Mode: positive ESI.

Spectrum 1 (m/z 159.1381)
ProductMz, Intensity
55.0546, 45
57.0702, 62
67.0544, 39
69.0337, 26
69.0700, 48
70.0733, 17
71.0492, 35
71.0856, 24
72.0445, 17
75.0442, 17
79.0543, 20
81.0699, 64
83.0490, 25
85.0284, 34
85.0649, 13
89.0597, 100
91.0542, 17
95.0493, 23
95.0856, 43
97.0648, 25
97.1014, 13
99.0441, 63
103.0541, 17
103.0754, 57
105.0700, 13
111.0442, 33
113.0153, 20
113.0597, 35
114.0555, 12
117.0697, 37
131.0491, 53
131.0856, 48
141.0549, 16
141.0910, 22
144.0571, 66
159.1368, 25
Ion C9H19O2+, likely [M+H]+ of C9H18O2; structure open. tR 10 s.
Chance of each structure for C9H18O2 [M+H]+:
- Perlargonic acid, CCCCCCCCC(=O)O, p=0.17
- 7-methyloctanoic acid, CC(C)CCCCCC(=O)O, p=0.14
- 6-methyloctanoic acid, CCC(C)CCCCC(=O)O, p=0.07
- 4-Methyl-octanoic Acid, CCCCC(C)CCC(=O)O, p=0.05
- 4-hydroxynon-2-en-1-ol, CCCCCC(O)C=CCO, p=0.03
- other, p=0.54
Peaks:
- 55.0546 = C4H7+ loss of C5H12O2
- 57.0702 = C4H9+ loss of C5H10O2
- 67.0544 = C5H7+ loss of C4H12O2
- 69.0337 = C4H5O+ loss of C5H14O
- 69.0700 = C5H9+ loss of C4H10O2
- 71.0492 = C4H7O+ loss of C5H12O
- 71.0856 = C5H11+ loss of C4H8O2
- 75.0442 = C3H7O2+ loss of C6H12
- 79.0543 = C6H7+ loss of C3H12O2
- 81.0699 = C6H9+ loss of C3H10O2
- 83.0490 = C5H7O+ loss of C4H12O
- 85.0649 = C5H9O+ loss of C4H10O
- 95.0856 = C7H11+ loss of C2H8O2
- 97.0648 = C6H9O+ loss of C3H10O
- 97.1014 = C7H13+ loss of C2H6O2
- 103.0754 = C5H11O2+ loss of C4H8
- 159.1368 = C9H19O2+ precursor

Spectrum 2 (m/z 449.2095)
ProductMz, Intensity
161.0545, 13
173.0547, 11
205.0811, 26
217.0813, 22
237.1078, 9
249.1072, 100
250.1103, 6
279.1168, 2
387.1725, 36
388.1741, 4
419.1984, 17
Unassigned. tR 159 s.

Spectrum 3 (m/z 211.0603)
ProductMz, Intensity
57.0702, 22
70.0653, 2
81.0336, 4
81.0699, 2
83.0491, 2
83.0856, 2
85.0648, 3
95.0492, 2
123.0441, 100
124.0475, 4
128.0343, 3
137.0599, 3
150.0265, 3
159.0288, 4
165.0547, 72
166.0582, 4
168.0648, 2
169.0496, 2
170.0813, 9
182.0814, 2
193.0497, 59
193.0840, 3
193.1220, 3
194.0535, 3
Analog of ethyl 2-(2-acetyl-3,5-dihydroxyphenyl)acetate (CCOC(=O)Cc1cc(O)cc(O)c1C(C)=O); mass difference -28.0313, -C2H4. Formula C10H10O5, [M+H]+. The formula is firmer than the structure. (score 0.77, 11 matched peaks). tR 105 s.
Peaks:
- 81.0336 = C5H5O+ loss of C5H6O4
- 81.0699 = C6H9+ loss of C4H2O5
- 95.0492 = C6H7O+ loss of C4H4O4
- 123.0441 = C7H7O2+ loss of C3H4O3
- 137.0599 = C8H9O2+ loss of C2H2O3
- 165.0547 = C9H9O3+ loss of CH2O2
- 169.0496 = C8H9O4+ loss of C2H2O
- 193.0497 = C10H9O4+ loss of H2O

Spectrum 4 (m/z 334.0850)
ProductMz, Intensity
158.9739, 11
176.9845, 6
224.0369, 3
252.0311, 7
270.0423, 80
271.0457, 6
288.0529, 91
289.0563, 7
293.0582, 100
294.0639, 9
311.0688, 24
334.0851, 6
Unknown. tR 62 s.

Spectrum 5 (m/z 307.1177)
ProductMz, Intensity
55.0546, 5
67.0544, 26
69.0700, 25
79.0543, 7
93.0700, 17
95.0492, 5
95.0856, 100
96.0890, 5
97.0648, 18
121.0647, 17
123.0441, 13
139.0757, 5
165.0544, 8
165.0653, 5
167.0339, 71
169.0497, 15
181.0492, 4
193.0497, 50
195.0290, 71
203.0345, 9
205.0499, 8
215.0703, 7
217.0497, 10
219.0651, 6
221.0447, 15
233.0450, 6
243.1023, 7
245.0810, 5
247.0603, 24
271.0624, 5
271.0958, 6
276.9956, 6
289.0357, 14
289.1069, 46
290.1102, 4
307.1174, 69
Ion formula C16H19O6+; adduct and structure open. tR 147 s.
Peaks:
- 55.0546 = C4H7+
- 67.0544 = C5H7+
- 69.0700 = C5H9+
- 79.0543 = C6H7+
- 93.0700 = C7H9+
- 95.0492 = C6H7O+
- 95.0856 = C7H11+
- 97.0648 = C6H9O+
- 121.0647 = C8H9O+ loss of C8H10O5
- 123.0441 = C7H7O2+ loss of C9H12O4
- 139.0757 = C8H11O2+ loss of C8H8O4
- 165.0544 = C9H9O3+ loss of C7H10O3
- 167.0339 = C8H7O4+ loss of C8H12O2
- 169.0497 = C8H9O4+ loss of C8H10O2
- 181.0492 = C9H9O4+ loss of C7H10O2
- 193.0497 = C10H9O4+ loss of C6H10O2
- 195.0290 = C9H7O5+ loss of C7H12O
- 203.0345 = C11H7O4+ loss of C5H12O2
- 205.0499 = C11H9O4+ loss of C5H10O2
- 215.0703 = C13H11O3+ loss of C3H8O3
- 217.0497 = C12H9O4+ loss of C4H10O2
- 219.0651 = C12H11O4+ loss of C4H8O2
- 221.0447 = C11H9O5+ loss of C5H10O
- 233.0450 = C12H9O5+ loss of C4H10O
- 243.1023 = C15H15O3+ loss of CH2O2 + H2O
- 245.0810 = C14H13O4+ loss of C2H6O2
- 247.0603 = C13H11O5+ loss of C3H8O
- 271.0958 = C16H15O4+ loss of 2 H2O
- 289.1069 = C16H17O5+ loss of H2O
- 307.1174 = C16H19O6+ precursor

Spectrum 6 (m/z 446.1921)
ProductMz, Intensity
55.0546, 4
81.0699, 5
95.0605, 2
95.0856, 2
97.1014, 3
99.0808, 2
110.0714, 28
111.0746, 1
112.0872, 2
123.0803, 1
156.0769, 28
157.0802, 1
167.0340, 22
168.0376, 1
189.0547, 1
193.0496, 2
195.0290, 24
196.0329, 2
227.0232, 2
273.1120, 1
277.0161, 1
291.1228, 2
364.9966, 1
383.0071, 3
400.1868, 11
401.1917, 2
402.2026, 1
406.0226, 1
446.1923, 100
Ion C22H28N3O7+, likely [M+H]+ of C22H27N3O7; structure open. tR 158 s.
Peaks:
- 55.0546 = C4H7+
- 81.0699 = C6H9+
- 95.0605 = C5H7N2+
- 95.0856 = C7H11+
- 97.1014 = C7H13+
- 99.0808 = C6H11O+
- 110.0714 = C5H8N3+
- 112.0872 = C5H10N3+
- 123.0803 = C8H11O+
- 156.0769 = C6H10N3O2+
- 167.0340 = C8H7O4+
- 189.0547 = C11H9O3+
- 193.0496 = C10H9O4+
- 195.0290 = C9H7O5+
- 273.1120 = C16H17O4+ loss of C6H11N3O3
- 291.1228 = C16H19O5+ loss of C6H9N3O2
- 400.1868 = C21H26N3O5+ loss of CH2O2
- 402.2026 = C21H28N3O5+ loss of CO2
- 446.1923 = C22H28N3O7+ precursor

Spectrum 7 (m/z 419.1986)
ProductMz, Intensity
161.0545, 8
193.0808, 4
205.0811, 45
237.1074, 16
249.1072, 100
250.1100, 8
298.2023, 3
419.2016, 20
Not annotated. tR 134 s.

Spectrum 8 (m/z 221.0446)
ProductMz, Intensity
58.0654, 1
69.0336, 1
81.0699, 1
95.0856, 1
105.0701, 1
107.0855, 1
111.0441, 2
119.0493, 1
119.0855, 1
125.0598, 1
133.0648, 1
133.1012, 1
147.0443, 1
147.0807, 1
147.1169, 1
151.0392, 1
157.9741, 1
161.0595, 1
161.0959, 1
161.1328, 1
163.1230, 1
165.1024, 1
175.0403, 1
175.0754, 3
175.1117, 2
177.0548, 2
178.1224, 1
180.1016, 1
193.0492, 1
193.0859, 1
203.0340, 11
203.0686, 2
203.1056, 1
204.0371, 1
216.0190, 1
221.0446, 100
Ion formula C11H9O5+; adduct and structure open. Possibly formed in the source. tR 164 s.
Peaks:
- 69.0336 = C4H5O+ loss of C7H4O4
- 105.0701 = C8H9+ loss of C3O5
- 119.0493 = C8H7O+ loss of C3H2O4
- 133.0648 = C9H9O+ loss of C2O4
- 147.0443 = C9H7O2+ loss of C2H2O3
- 151.0392 = C8H7O3+ loss of C3H2O2
- 177.0548 = C10H9O3+ loss of CO2
- 193.0492 = C10H9O4+ loss of CO
- 203.0340 = C11H7O4+ loss of H2O
- 221.0446 = C11H9O5+ precursor

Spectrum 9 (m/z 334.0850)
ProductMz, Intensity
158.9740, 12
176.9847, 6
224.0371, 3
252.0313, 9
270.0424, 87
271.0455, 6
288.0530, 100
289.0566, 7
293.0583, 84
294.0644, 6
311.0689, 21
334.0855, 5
Unknown. tR 73 s.

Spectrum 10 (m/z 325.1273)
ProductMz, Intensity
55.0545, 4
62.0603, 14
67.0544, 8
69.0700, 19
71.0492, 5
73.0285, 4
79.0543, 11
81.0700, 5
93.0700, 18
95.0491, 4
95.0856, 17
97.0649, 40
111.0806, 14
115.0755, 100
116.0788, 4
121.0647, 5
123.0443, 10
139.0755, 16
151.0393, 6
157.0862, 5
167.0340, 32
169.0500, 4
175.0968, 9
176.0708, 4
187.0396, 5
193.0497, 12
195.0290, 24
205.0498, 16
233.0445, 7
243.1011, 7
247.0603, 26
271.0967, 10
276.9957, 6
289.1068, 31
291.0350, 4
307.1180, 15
Ion C16H21O7+, likely [M+H]+ of C16H20O7; structure open. tR 165 s.
Chance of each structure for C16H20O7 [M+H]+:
- CC1CCC(O)C(O)CC(=O)c2c(O)cc(O)cc2CC(=O)O1, p=0.13
- CC(O)CC1CC(O)CC(=O)c2c(O)cc(O)cc2CC(=O)O1 (in silico), p=0.04
- other, p=0.83
Peaks:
- 55.0545 = C4H7+
- 67.0544 = C5H7+
- 69.0700 = C5H9+
- 71.0492 = C4H7O+
- 79.0543 = C6H7+
- 81.0700 = C6H9+
- 93.0700 = C7H9+
- 95.0491 = C6H7O+
- 95.0856 = C7H11+
- 97.0649 = C6H9O+
- 111.0806 = C7H11O+
- 115.0755 = C6H11O2+
- 121.0647 = C8H9O+
- 123.0443 = C7H7O2+
- 139.0755 = C8H11O2+ loss of C8H10O5
- 151.0393 = C8H7O3+ loss of C8H14O4
- 157.0862 = C8H13O3+ loss of C8H8O4
- 167.0340 = C8H7O4+ loss of C8H14O3
- 169.0500 = C8H9O4+ loss of C8H12O3
- 175.0968 = C8H15O4+ loss of C8H6O3
- 193.0497 = C10H9O4+ loss of C6H12O3
- 195.0290 = C9H7O5+ loss of C7H14O2
- 205.0498 = C11H9O4+ loss of C5H12O3
- 243.1011 = C15H15O3+ loss of CH6O4
- 247.0603 = C13H11O5+ loss of C3H10O2
- 271.0967 = C16H15O4+ loss of 3 H2O
- 289.1068 = C16H17O5+ loss of 2 H2O
- 307.1180 = C16H19O6+ loss of H2O

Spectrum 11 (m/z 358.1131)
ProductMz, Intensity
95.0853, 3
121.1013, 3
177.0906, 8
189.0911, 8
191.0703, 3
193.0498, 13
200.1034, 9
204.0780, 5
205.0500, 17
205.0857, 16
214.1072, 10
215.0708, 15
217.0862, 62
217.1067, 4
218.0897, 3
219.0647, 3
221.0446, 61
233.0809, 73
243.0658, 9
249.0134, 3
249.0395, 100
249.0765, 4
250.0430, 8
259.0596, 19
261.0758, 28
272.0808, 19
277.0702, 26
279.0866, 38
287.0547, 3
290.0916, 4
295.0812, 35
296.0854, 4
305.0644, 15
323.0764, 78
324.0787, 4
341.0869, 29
Ion C15H20NO9+, likely [M+NH4]+ of C15H16O9; structure open. tR 158 s.
Peaks:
- 177.0906 = C11H13O2+ loss of C4H7NO7
- 189.0911 = C12H13O2+ loss of C3H7NO7
- 193.0498 = C10H9O4+ loss of C5H11NO5
- 205.0500 = C11H9O4+ loss of C4H11NO5
- 205.0857 = C12H13O3+ loss of C3H7NO6
- 214.1072 = C10H16NO4+ loss of C5H4O5
- 215.0708 = C13H11O3+ loss of C2H9NO6
- 217.0862 = C13H13O3+ loss of C2H7NO6
- 221.0446 = C11H9O5+ loss of C4H11NO4
- 233.0809 = C13H13O4+ loss of C2H7NO5
- 243.0658 = C14H11O4+ loss of CH9NO5
- 249.0395 = C12H9O6+ loss of C3H11NO3
- 249.0765 = C13H13O5+ loss of C2H7NO4
- 259.0596 = C14H11O5+ loss of CH9NO4
- 261.0758 = C14H13O5+ loss of CH7NO4
- 277.0702 = C14H13O6+ loss of CH7NO3
- 279.0866 = C14H15O6+ loss of CH5NO3
- 295.0812 = C14H15O7+ loss of CH5NO2
- 323.0764 = C15H15O8+ loss of H2O + NH3
- 341.0869 = C15H17O9+ loss of NH3

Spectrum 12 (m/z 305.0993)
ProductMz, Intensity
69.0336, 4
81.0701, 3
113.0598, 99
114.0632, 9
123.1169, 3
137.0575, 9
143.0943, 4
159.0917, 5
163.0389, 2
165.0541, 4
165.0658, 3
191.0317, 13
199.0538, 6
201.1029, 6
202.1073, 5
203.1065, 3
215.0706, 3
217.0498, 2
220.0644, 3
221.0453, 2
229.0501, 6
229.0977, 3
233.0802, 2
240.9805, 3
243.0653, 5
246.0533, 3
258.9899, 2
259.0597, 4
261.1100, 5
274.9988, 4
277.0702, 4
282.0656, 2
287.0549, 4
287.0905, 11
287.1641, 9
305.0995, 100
Ion C14H18NaO6+, likely [M+Na]+ of C14H18O6; structure open. tR 170 s.
Peaks:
- 69.0336 = C4H5O+
- 113.0598 = C6H9O2+ loss of C8H9NaO4
- 137.0575 = C6H10NaO2+ loss of C8H8O4
- 191.0317 = C8H8NaO4+ loss of C6H10O2
- 261.1100 = C13H18NaO4+ loss of CO2
- 305.0995 = C14H18NaO6+ precursor

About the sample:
Organism: Alternaria
MS platform: Q Exactive
Preparation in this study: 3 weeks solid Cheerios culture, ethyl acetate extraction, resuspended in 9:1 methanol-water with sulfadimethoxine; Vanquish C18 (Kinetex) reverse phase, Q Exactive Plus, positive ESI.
Material: fungal culture extract
Method: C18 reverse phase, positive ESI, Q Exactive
Extract: ethyl acetate
Time: 3 weeks
Study: Chemical and Genetic Fungal Diversity
MassIVE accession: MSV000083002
